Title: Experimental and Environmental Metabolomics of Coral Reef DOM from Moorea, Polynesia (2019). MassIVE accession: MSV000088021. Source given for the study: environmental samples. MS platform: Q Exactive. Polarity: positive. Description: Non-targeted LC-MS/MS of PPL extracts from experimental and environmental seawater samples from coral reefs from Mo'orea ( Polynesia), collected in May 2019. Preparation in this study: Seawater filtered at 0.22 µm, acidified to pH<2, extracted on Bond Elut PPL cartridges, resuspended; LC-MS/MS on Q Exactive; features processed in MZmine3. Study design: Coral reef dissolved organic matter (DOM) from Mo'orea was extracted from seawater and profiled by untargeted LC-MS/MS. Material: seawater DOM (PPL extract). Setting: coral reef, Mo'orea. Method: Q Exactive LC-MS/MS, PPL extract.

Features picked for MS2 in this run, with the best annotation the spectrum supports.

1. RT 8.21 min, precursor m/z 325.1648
81.0701 18 C6H9+
99.0805 21 C6H11O+
109.0649 22 C7H9O+
127.0755 21 C7H11O2+
137.0599 91 C8H9O2+
167.0706 39 C9H11O3+
173.0964 19 C12H13O+
177.0913 26 C11H13O2+
187.1120 29 C13H15O+
205.1226 52 C13H17O2+
215.1071 32 C14H15O2+
229.1228 23 C15H17O2+ loss of C2H8O4
233.1175 100 C14H17O3+ loss of C3H8O3
247.1332 21 C15H19O3+ loss of C2H6O3
251.1280 37 C14H19O4+ loss of C3H6O2
257.1175 24 C16H17O3+ loss of CH8O3
275.1283 27 C16H19O4+ loss of CH6O2
293.1385 21 C16H21O5+ loss of CH4O
Annotation: C17H25O6+; most likely C17H24O6 as [M+H]+. No structure assigned. (p = 0.87)

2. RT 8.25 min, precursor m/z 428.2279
241.1232 44
255.1384 53
273.1491 52
283.1334 46 C18H19O3+
287.1284 39
287.1647 38 C18H23O3+
295.1538 54 C16H23O5+
301.1441 74 C18H21O4+
315.1596 74 C19H23O4+
319.1548 48 C18H23O5+
329.1389 46 C19H21O5+ loss of C2H13NO3
333.1702 88 C19H25O5+ loss of C2H9NO3
343.1544 45 C20H23O5+ loss of CH11NO3
347.1494 42 C19H23O6+ loss of C2H11NO2
361.1653 100 C20H25O6+ loss of CH9NO2
375.1805 38 C21H27O6+ loss of 2 H2O + NH3
379.1761 96 C20H27O7+ loss of CH7NO
393.1917 85 C21H29O7+ loss of H2O + NH3
Annotation: C21H34NO8+; most likely C21H30O8 as [M+NH4]+. No structure assigned. (p = 0.96)

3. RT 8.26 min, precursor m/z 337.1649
83.0493 59 C5H7O+
95.0856 60 C7H11+
107.0856 65 C8H11+
109.0649 67 C7H9O+
119.0857 71 C9H11+
133.1013 60 C10H13+
145.1014 61 C11H13+
157.1013 71 C12H13+
161.0963 59 C11H13O+
171.1171 70 C13H15+
199.1119 74 C14H15O+
217.1226 77 C14H17O2+
231.1382 66 C15H19O2+
245.1176 83 C15H17O3+ loss of C3H8O3
259.1335 100 C16H19O3+ loss of C2H6O3
287.1283 59 C17H19O4+ loss of CH6O2
305.1388 74 C17H21O5+ loss of CH4O
337.1649 82 C18H25O6+ precursor
Annotation: Ion formula C18H25O6+; adduct and structure open. (p = 1.00)

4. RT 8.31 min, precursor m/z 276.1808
95.0856 5 C7H11+
107.0855 5 C8H11+
111.0440 3
121.1012 10 C9H13+
131.0856 7 C10H11+
133.1012 3
139.1118 8 C9H15O+
149.0962 19 C10H13O+
167.1068 100 C10H15O2+
177.0911 10 C11H13O2+ loss of C2H13NO3
181.1223 7 C11H17O2+ loss of C2H9NO3
195.1016 38 C11H15O3+ loss of C2H11NO2
209.1174 4 C12H17O3+ loss of CH9NO2
213.1122 51 C11H17O4+ loss of C2H9NO
227.1279 43 C12H19O4+ loss of CH7NO
Annotation: Ion formula C13H26NO5+; adduct and structure open. (p = 1.00)

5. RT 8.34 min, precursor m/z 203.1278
83.0857 100 C6H11+
93.0699 6 C7H9+
95.0856 4
97.0649 3
111.0805 82 C7H11O+ loss of C3H8O3
121.0648 5 C8H9O+ loss of C2H10O3
125.0961 5 C8H13O+ loss of C2H6O3
129.0910 8 C7H13O2+ loss of C3H6O2
139.0754 42 C8H11O2+ loss of C2H8O2
143.1067 18 C8H15O2+ loss of C2H4O2
157.0861 41 C8H13O3+ loss of C2H6O
171.1016 8 C9H15O3+ loss of CH4O
189.1122 70 C9H17O4+ loss of CH2
Annotation: C10H19O4+; most likely C10H18O4 as [M+H]+. No structure assigned. Likely class: Fatty Acyls. (p = 0.99).
Candidates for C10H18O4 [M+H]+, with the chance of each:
8-ethoxy-8-oxooctanoic acid, CCOC(=O)CCCCCCC(=O)O (0.18)
Dimethyl suberate, COC(=O)CCCCCCC(=O)OC (0.13)
Sebacic acid, O=C(O)CCCCCCCCC(=O)O (0.09)
COC(=O)CCCCCCCC(=O)O (0.08)
none of these (0.52)

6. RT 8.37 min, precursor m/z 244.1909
81.0701 8 C6H9+
83.0857 9 C6H11+
93.0700 7 C7H9+
95.0856 4 C7H11+
97.0649 4 C6H9O+
107.0856 7 C8H11+
109.1012 4
111.0805 4 C7H11O+
121.1012 6 C9H13+
135.1169 4
149.1326 31 C11H17+ loss of C2H9NO3
159.1170 6 C12H15+ loss of CH11NO3
166.1592 22 C11H20N+ loss of C2H6O3
167.1432 15 C11H19O+ loss of C2H7NO2
177.1275 4 C12H17O+ loss of CH9NO2
184.1697 6 C11H22NO+ loss of C2H4O2
194.1540 10 C12H20NO+ loss of CH6O2
212.1646 100 C12H22NO2+ loss of CH4O
Annotation: C13H26NO3+; most likely C13H25NO3 as [M+H]+. No structure assigned. (p = 1.00)

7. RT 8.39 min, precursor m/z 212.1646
81.0701 29 C6H9+
83.0858 34 C6H11+
93.0700 25 C7H9+
95.0857 16 C7H11+
97.0649 13 C6H9O+
100.0758 9 C5H10NO+
107.0857 21 C8H11+
109.1013 9 C8H13+
111.0805 12 C7H11O+
114.0916 8 C6H12NO+ loss of C6H10O
121.1013 13 C9H13+ loss of C3H9NO2
149.1327 62 C11H17+ loss of CH5NO2
159.1172 10 C12H15+ loss of 2 H2O + NH3
166.1592 75 C11H20N+ loss of CH2O2
167.1433 19 C11H19O+ loss of CH3NO
184.1698 14 C11H22NO+ loss of CO
194.1538 11 C12H20NO+ loss of H2O
212.1647 100 C12H22NO2+ precursor
Annotation: Ion formula C12H22NO2+; adduct and structure open. (p = 1.00)

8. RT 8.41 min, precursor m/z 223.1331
83.0857 44 C6H11+
93.0700 11 C7H9+
95.0856 14 C7H11+
97.0285 34 C5H5O2+
107.0856 100 C8H11+
119.0857 18 C9H11+
121.1013 23 C9H13+
125.0963 58 C8H13O+ loss of C5H6O2
135.1169 19 C10H15+ loss of C3H4O3
145.1013 18 C11H13+ loss of C2H6O3
147.0806 12 C10H11O+ loss of C3H8O2
159.1171 16 C12H15+ loss of CH2O2 + H2O
163.1119 57 C11H15O+ loss of C2H4O2
165.0912 17 C10H13O2+ loss of C3H6O
181.1225 55 C11H17O2+ loss of C2H2O
191.1068 18 C12H15O2+ loss of CH4O
205.1225 18 C13H17O2+ loss of H2O
223.1328 34 C13H19O3+ precursor
Annotation: Ion formula C13H19O3+; adduct and structure open. (p = 1.00)

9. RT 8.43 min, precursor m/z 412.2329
257.1538 33
285.1128 32
285.1489 40 C18H21O3+
299.1645 58 C19H23O3+
303.1230 34
303.1597 31 C18H23O4+
317.1385 41 C18H21O5+ loss of C3H13NO2
317.1754 51 C19H25O4+ loss of C2H9NO3
327.1596 48 C20H23O4+ loss of CH11NO3
331.1912 34 C20H27O4+ loss of CH7NO3
345.1705 74 C20H25O5+ loss of CH9NO2
359.1860 40 C21H27O5+ loss of 2 H2O + NH3
363.1432 49
363.1812 61 C20H27O6+ loss of CH7NO
377.1582 31
377.1965 100 C21H29O6+ loss of H2O + NH3
395.1690 32
395.2078 44 C21H31O7+ loss of NH3
Annotation: C21H34NO7+; most likely C21H30O7 as [M+NH4]+. No structure assigned. (p = 1.00)

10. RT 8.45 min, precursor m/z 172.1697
116.1070 20 C6H14NO+ loss of C4H8
130.1591 19 C8H20N+ loss of C2H2O
172.1696 100 C10H22NO+ precursor
Annotation: C10H22NO+; most likely C10H21NO as [M+H]+. No structure assigned. (p = 0.98).
Candidates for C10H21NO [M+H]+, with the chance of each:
N,N-Dibutylacetamide, CCCCN(CCCC)C(C)=O (0.17)
none of these (0.83)

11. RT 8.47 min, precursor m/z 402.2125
99.0442 100 C5H7O2+
215.1071 24 C14H15O2+
229.1229 23
233.1173 19
243.1018 18
247.1339 26
261.1132 17
275.1292 38
279.1605 18
293.1399 23
303.1243 22
307.1547 39 C17H23O5+ loss of C2H9NO3
321.1347 24
325.1665 20
335.1504 31
335.1870 25
353.1614 37
367.1754 17 C19H27O7+ loss of H2O + NH3
Annotation: C19H32NO8+; most likely C19H28O8 as [M+NH4]+. No structure assigned. (p = 0.91)

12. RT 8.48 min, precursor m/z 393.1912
81.0701 69 C6H9+
93.0700 69 C7H9+
95.0492 66 C6H7O+
95.0856 67 C7H11+
107.0857 71 C8H11+
109.0649 69 C7H9O+
119.0856 77 C9H11+
145.1015 77 C11H13+
173.0962 65 C12H13O+
241.1230 65 C16H17O2+
255.1384 77 C17H19O2+
269.1538 64 C18H21O2+
297.1486 69 C19H21O3+ loss of C2H8O4
301.1438 71 C18H21O4+ loss of C3H8O3
315.1593 93 C19H23O4+ loss of C2H6O3
343.1544 74 C20H23O5+ loss of CH6O2
361.1639 68 C20H25O6+ loss of CH4O
393.1908 100 C21H29O7+ precursor
Annotation: Ion formula C21H29O7+; adduct and structure open. (p = 1.00)

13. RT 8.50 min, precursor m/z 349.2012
81.0701 58 C6H9+
95.0856 71 C7H11+
107.0856 74 C8H11+
109.0649 52 C7H9O+
119.0857 60 C9H11+
133.1013 55 C10H13+
157.1015 54 C12H13+
187.1121 50 C13H15O+
229.1227 63 C15H17O2+
243.1385 57 C16H19O2+
257.1539 52 C17H21O2+ loss of C3H8O3
271.1332 65 C17H19O3+ loss of C3H10O2
271.1695 67 C18H23O2+ loss of C2H6O3
299.1645 51 C19H23O3+ loss of CH6O2
313.1803 62 C20H25O3+ loss of 2 H2O
317.1756 53 C19H25O4+ loss of CH4O
331.1914 100 C20H27O4+ loss of H2O
349.2019 88 C20H29O5+ precursor
Annotation: Ion formula C20H29O5+; adduct and structure open. (p = 1.00)

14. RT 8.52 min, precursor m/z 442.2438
107.0857 46 C8H11+
255.1390 42
269.1538 44
287.1282 42
297.1487 55 C19H21O3+
301.1437 46
315.1228 43
315.1595 68 C19H23O4+
329.1752 65 C20H25O4+
343.1543 51 C20H23O5+ loss of C2H13NO3
347.1488 44 C19H23O6+ loss of C3H13NO2
347.1862 68 C20H27O5+ loss of C2H9NO3
357.1700 51 C21H25O5+ loss of CH11NO3
361.1648 42 C20H25O6+ loss of C2H11NO2
375.1808 100 C21H27O6+ loss of CH9NO2
393.1528 60
393.1923 85 C21H29O7+ loss of CH7NO
407.2075 67 C22H31O7+ loss of H2O + NH3
Annotation: C22H36NO8+; most likely C22H32O8 as [M+NH4]+. No structure assigned. (p = 0.96)

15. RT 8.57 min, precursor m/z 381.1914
93.0700 73 C7H9+
95.0856 74 C7H11+
105.0700 77 C8H9+
107.0856 93 C8H11+
109.0649 71 C7H9O+
119.0856 78 C9H11+
121.1013 70 C9H13+
133.1013 84 C10H13+
145.1014 76 C11H13+
157.1013 80 C12H13+
173.0963 78 C12H13O+
225.1285 69
229.1229 83 C15H17O2+
243.1383 97 C16H19O2+
271.1332 85 C17H19O3+
285.1491 100 C18H21O3+ loss of C2H8O4
303.1594 100 C18H23O4+ loss of C2H6O3
331.1545 78 C19H23O5+ loss of CH6O2
Annotation: Ion formula C20H29O7+; adduct and structure open. (p = 1.00)

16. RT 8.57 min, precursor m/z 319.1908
93.0700 25 C7H9+
95.0856 27 C7H11+
107.0857 21 C8H11+
119.0856 20 C9H11+
121.1013 28 C9H13+
145.1013 47 C11H13+
157.1013 24 C12H13+
163.1119 42 C11H15O+
171.1170 24 C13H15+
181.1226 20 C11H17O2+
199.1120 22 C14H15O+
213.1278 19 C15H17O+
227.1074 19
241.1225 19 C16H17O2+ loss of C3H10O2
259.1335 23 C16H19O3+ loss of C3H8O
283.1698 27 C19H23O2+ loss of 2 H2O
301.1804 76 C19H25O3+ loss of H2O
319.1912 100 C19H27O4+ precursor
Annotation: Ion formula C19H27O4+; adduct and structure open. (p = 1.00)

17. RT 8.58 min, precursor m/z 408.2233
83.0493 5 C5H7O+
109.0649 3
111.0442 19 C6H7O2+
115.0755 14 C6H11O2+
129.0547 10 C6H9O3+
137.0598 14 C8H9O2+
143.0704 14 C7H11O3+
155.0704 24 C8H11O3+
161.0811 13 C7H13O4+
169.0865 4
187.0967 100 C9H15O4+
201.1120 5 C10H17O4+
217.1066 4 C10H17O5+
249.1335 6 C11H21O6+
373.2018 3
Annotation: C18H34NO9+; most likely C18H30O9 as [M+NH4]+. No structure assigned. Likely class: Carboxylic acids and derivatives. (p = 0.97).
Candidates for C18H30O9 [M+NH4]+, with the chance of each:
COC(=O)CCCCC(=O)OCCOCCOC(=O)CCCCC(=O)OC (in silico) (0.16)
CCCC(C(=O)OC)C(=O)OCCOCCOC(=O)C(CCC)C(=O)OC (0.05)
COC(=O)C(C(=O)OCCOCCOC(=O)C(C(=O)OC)C(C)C)C(C)C (0.05)
none of these (0.74)

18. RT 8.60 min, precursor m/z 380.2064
89.0598 100 C4H9O2+
133.0861 38 C6H13O3+
195.1228 35 C8H19O5+
215.1434 41 C15H19O+
239.1436 43 C17H19O+
241.1590 73 C17H21O+
243.1383 52 C16H19O2+
257.1540 51 C17H21O2+
267.1382 42 C18H19O2+
271.1697 45 C18H23O2+
285.1490 75 C18H21O3+ loss of C2H9NO3
299.1644 50 C19H23O3+ loss of CH7NO3
303.1595 45 C18H23O4+ loss of C2H7NO2
313.1438 60 C19H21O4+ loss of CH9NO2
317.1748 66 C19H25O4+ loss of CH5NO2
331.1544 65 C19H23O5+ loss of CH7NO
345.1701 89 C20H25O5+ loss of H2O + NH3
363.1805 96 C20H27O6+ loss of NH3
Annotation: Ion formula C20H30NO6+; adduct and structure open. (p = 1.00)

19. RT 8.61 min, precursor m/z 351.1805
95.0856 65 C7H11+
107.0856 66 C8H11+
119.0856 71 C9H11+
121.1013 65 C9H13+
133.1012 68 C10H13+
145.1013 63 C11H13+
171.1168 69 C13H15+
199.1119 69 C14H15O+
213.1276 80 C15H17O+
241.1227 82 C16H17O2+
259.1334 70 C16H19O3+ loss of C3H8O3
273.1491 100 C17H21O3+ loss of C2H6O3
301.1438 73 C18H21O4+ loss of CH6O2
315.1962 62
319.1544 74 C18H23O5+ loss of CH4O
333.1698 71 C19H25O5+ loss of H2O
333.2067 67
351.1815 87 C19H27O6+ precursor
Annotation: Ion formula C19H27O6+; adduct and structure open. (p = 1.00)

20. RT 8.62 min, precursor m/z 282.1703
79.0545 18 C6H7+
91.0543 36 C7H7+
93.0700 14 C7H9+
105.0700 15 C8H9+
115.0543 26 C9H7+
116.0622 9
117.0700 17 C9H9+
121.1013 9 C9H13+
128.0622 27 C10H8+•
129.0700 100 C10H9+
131.0856 11 C10H11+
141.0700 13 C11H9+
142.0779 57 C11H10+•
145.1013 9 C11H13+
157.1014 79 C12H13+
174.1041 17 C12H14O+•
190.1226 19 C12H16NO+ loss of C3H8O3
282.1705 29 C15H24NO4+ precursor
Annotation: Ion formula C15H24NO4+; adduct and structure open. (p = 1.00)

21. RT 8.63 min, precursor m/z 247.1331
93.0700 24 C7H9+
121.1013 39 C9H13+
124.0871 83
129.0699 60 C10H9+
131.0856 27 C10H11+
142.0779 30 C11H10+•
145.1014 42 C11H13+
157.1015 95 C12H13+ loss of C3H6O3
159.0808 25 C11H11O+ loss of C4H8O2
159.1171 38 C12H15+ loss of C3H4O3
169.1014 23 C13H13+ loss of C2H6O3
173.0964 65 C12H13O+ loss of C3H6O2
173.1325 25 C13H17+ loss of C2H2O3
174.1042 43 C12H14O+•
187.1120 61 C13H15O+ loss of C2H4O2
215.1069 22 C14H15O2+ loss of CH4O
229.1227 29 C15H17O2+ loss of H2O
247.1333 100 C15H19O3+ precursor
Annotation: Ion formula C15H19O3+; adduct and structure open. (p = 0.99)

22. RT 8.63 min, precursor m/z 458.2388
93.0700 56 C7H9+
95.0493 58 C6H7O+
95.0857 56 C7H11+
107.0857 62 C8H11+
109.0649 55 C7H9O+
119.0856 61 C9H11+
121.1013 56 C9H13+
299.1293 58
313.1450 51
317.1400 53
331.1553 75 C19H23O5+
345.1711 51 C20H25O5+
359.1501 60 C20H23O6+ loss of C2H13NO3
363.1814 67 C20H27O6+ loss of C2H9NO3
377.1608 64 C20H25O7+ loss of C2H11NO2
391.1765 100 C21H27O7+ loss of CH9NO2
409.1894 87
423.2017 61 C22H31O8+ loss of H2O + NH3
Annotation: C22H36NO9+; most likely C22H32O9 as [M+NH4]+. No structure assigned. (p = 0.96)

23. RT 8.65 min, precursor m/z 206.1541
100.0758 25 C5H10NO+
105.0699 3
133.0649 83 C9H9O+ loss of C4H11N
135.1169 3
206.1540 100 C13H20NO+ precursor
Annotation: C13H20NO+; most likely C13H19NO as [M+H]+. No structure assigned. (p = 0.99)

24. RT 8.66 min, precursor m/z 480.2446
81.0701 8 C6H9+
87.0442 56 C4H7O2+
93.0701 9 C7H9+
95.0856 10 C7H11+
101.0598 25 C5H9O2+
107.0856 11 C8H11+
119.0705 27 C5H11O3+
119.0852 8 C9H11+
121.1012 8 C9H13+
133.1014 10 C10H13+
135.0805 8 C9H11O+
155.0705 100 C8H11O3+
173.0815 28 C8H13O4+
205.1072 20 C9H17O5+
259.1174 26 C12H19O6+
291.1440 22 C13H23O7+
413.1996 9
445.2251 11
Annotation: C21H38NO11+; most likely C21H34O11 as [M+NH4]+. No structure assigned. (p = 0.96)

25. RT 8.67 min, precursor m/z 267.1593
103.0391 31 C4H7O3+
107.0856 19 C8H11+
119.0856 24 C9H11+
123.0805 24 C8H11O+
133.1013 23 C10H13+
147.0806 21 C10H11O+
147.1170 30 C11H15+
151.0755 40 C9H11O2+
165.1276 100 C11H17O+
175.1119 22 C12H15O+ loss of C3H8O3
189.1276 31 C13H17O+ loss of C2H6O3
193.0862 47 C11H13O3+ loss of C4H10O
207.1380 49 C13H19O2+ loss of C2H4O2
217.1226 22 C14H17O2+ loss of CH6O2
221.1535 20 C14H21O2+ loss of CH2O2
235.1330 62 C14H19O3+ loss of CH4O
249.1487 83 C15H21O3+ loss of H2O
267.1588 79 C15H23O4+ precursor
Annotation: Ion formula C15H23O4+; adduct and structure open. (p = 1.00)

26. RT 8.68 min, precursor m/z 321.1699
93.0700 44 C7H9+
95.0856 43 C7H11+
107.0856 100 C8H11+
119.0856 49 C9H11+
133.1013 41 C10H13+
145.1013 42 C11H13+
153.0911 89 C9H13O2+
159.1171 43 C12H15+
173.1326 42 C13H17+
187.1118 48 C13H15O+
201.1275 50 C14H17O+
229.1226 50 C15H17O2+ loss of C3H8O3
243.1391 54 C16H19O2+ loss of C2H6O3
261.1497 50 C16H21O3+ loss of C2H4O2
289.1447 42 C17H21O4+ loss of CH4O
303.1603 62 C18H23O4+ loss of H2O
303.1967 44
321.1711 71 C18H25O5+ precursor
Annotation: C18H25O5+; most likely C18H24O5 as [M+H]+. No structure assigned. (p = 0.86)

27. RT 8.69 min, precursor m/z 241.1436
79.0545 7 C6H7+
81.0701 9 C6H9+
83.0858 4 C6H11+
93.0700 14 C7H9+
95.0856 20 C7H11+
107.0493 4 C7H7O+
107.0856 14 C8H11+
119.0857 7 C9H11+
121.0649 4 C8H9O+
121.1013 14 C9H13+
125.0598 4
135.1169 44 C10H15+
145.1013 23 C11H13+ loss of C2H8O4
163.1119 72 C11H15O+ loss of C2H6O3
181.1225 16 C11H17O2+ loss of C2H4O2
191.1068 4 C12H15O2+ loss of CH6O2
209.1174 12 C12H17O3+ loss of CH4O
227.1281 100 C12H19O4+ loss of CH2
Annotation: C13H21O4+; most likely C13H20O4 as [M+H]+. No structure assigned. (p = 0.99)

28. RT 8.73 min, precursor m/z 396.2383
121.1013 14 C9H13+
159.1171 16 C12H15+
201.1277 10 C14H17O+
205.1225 10 C13H17O2+
221.1539 22 C14H21O2+
229.1227 12
245.1539 11 C16H21O2+
247.1329 12 C15H19O3+
259.1695 8 C17H23O2+
269.1539 9 C18H21O2+
287.1644 10 C18H23O3+
301.1437 9 C18H21O4+ loss of C3H13NO2
301.1800 8 C19H25O3+ loss of C2H9NO3
329.1751 13 C20H25O4+ loss of CH9NO2
347.1496 8
347.1859 100 C20H27O5+ loss of CH7NO
361.2013 13 C21H29O5+ loss of H2O + NH3
379.1750 12
Annotation: C21H34NO6+; most likely C21H30O6 as [M+NH4]+. No structure assigned. (p = 0.98)

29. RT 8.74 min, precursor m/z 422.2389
83.0494 15 C5H7O+
83.0857 35 C6H11+
97.0649 11 C6H9O+
111.0442 59 C6H7O2+
111.0805 37 C7H11O+
115.0755 27 C6H11O2+
129.0547 33 C6H9O3+
139.0755 22 C8H11O2+
143.0704 25 C7H11O3+
157.0863 30 C8H13O3+
161.0812 21 C7H13O4+
175.0969 21 C8H15O4+
185.0811 23 C9H13O4+
189.1123 37 C9H17O4+
213.1119 32 C11H17O4+
217.1071 39 C10H17O5+
245.1385 81 C12H21O5+
387.2029 100 C19H31O8+ loss of H2O + NH3
Annotation: C19H36NO9+; most likely C19H32O9 as [M+NH4]+. No structure assigned. (p = 1.00)
